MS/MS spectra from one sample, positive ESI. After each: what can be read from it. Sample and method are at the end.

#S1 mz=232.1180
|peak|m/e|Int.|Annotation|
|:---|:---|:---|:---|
|1|55.055|23.6|C4H7+|
|2|70.065|32.4|C4H8N+|
|3|84.081|23.4|C5H10N+|
|4|97.011|15.2||
|5|100.076|40.8|C5H10NO+|
|6|101.060|44.2|C5H9O2+|
|7|101.079|20.0||
|8|114.055|19.2|C5H8NO2+|
|9|115.086|14.4||
|10|128.071|26.4|C6H10NO2+|
|11|132.065|16.1|C5H10NO3+|
|12|168.102|99.4|C9H14NO2+ (CH2O2 + H2O lost)|
|13|172.096|14.4|C8H14NO3+ (C2H4O2 lost)|
|14|186.113|16.7|C9H16NO3+ (CH2O2 lost)|
|15|196.096|47.9|C10H14NO3+ (2 H2O lost)|
|16|214.089|16.9||
|17|214.107|16.4|C10H16NO4+ (H2O lost)|
|18|232.118|100.0|C10H18NO5+ (precursor)|
Assignment: Ion C10H18NO5+, likely [M+H]+ of C10H17NO5; structure open. tR 0.3 min.

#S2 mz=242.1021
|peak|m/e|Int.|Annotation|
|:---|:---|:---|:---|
|1|70.065|12.5|C4H8N+|
|2|84.081|21.0|C5H10N+|
|3|85.028|21.0|C4H5O2+|
|4|100.076|9.9|C5H10NO+|
|5|108.044|12.0|C6H6NO+|
|6|112.039|31.1|C5H6NO2+|
|7|121.076|15.7||
|8|125.023|16.6|C6H5O3+|
|9|126.055|20.9|C6H8NO2+|
|10|150.055|14.8|C8H8NO2+ (C3H8O3 lost)|
|11|152.071|18.8|C8H10NO2+ (C3H6O3 lost)|
|12|165.066|7.4||
|13|167.081|16.8||
|14|196.096|11.7||
|15|196.111|28.2||
|16|211.070|7.2||
|17|224.091|31.8|C11H14NO4+ (H2O lost)|
|18|242.104|100.0|C11H16NO5+ (precursor)|
Assignment: Ion formula C11H16NO5+; adduct and structure open. tR 0.3 min.

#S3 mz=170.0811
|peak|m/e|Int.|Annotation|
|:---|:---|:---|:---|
|1|56.965|4.5||
|2|84.081|5.2|C5H10N+ (C3H2O3 lost)|
|3|96.044|4.7|C5H6NO+ (C3H6O2 lost)|
|4|100.076|5.8|C5H10NO+ (C3H2O2 lost)|
|5|108.044|29.9|C6H6NO+ (C2H6O2 lost)|
|6|110.071|7.8||
|7|119.019|5.8||
|8|124.076|6.2|C7H10NO+ (CH2O2 lost)|
|9|126.055|28.9|C6H8NO2+ (C2H4O lost)|
|10|128.019|7.0||
|11|128.951|3.3||
|12|128.986|3.9||
|13|133.034|8.2||
|14|147.014|7.1||
|15|152.071|45.1|C8H10NO2+ (H2O lost)|
|16|156.050|3.4||
|17|156.975|5.6||
|18|170.081|100.0|C8H12NO3+ (precursor)|
Assignment: Ion formula C8H12NO3+; adduct and structure open. tR 0.3 min.

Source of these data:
Source: Mus musculus
MS platform: Q Exactive
Method: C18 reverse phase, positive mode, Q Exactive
Sleep: ad libitum
Material: stool
Extract: methanol-water (1:1)
Time: surgery
Strain: C57BL/6N
Latitude and longitude as deposited: 42.06 N, 87.67 W
Treatment: BBS (control)
Project: ONR Primary - Stool
MassIVE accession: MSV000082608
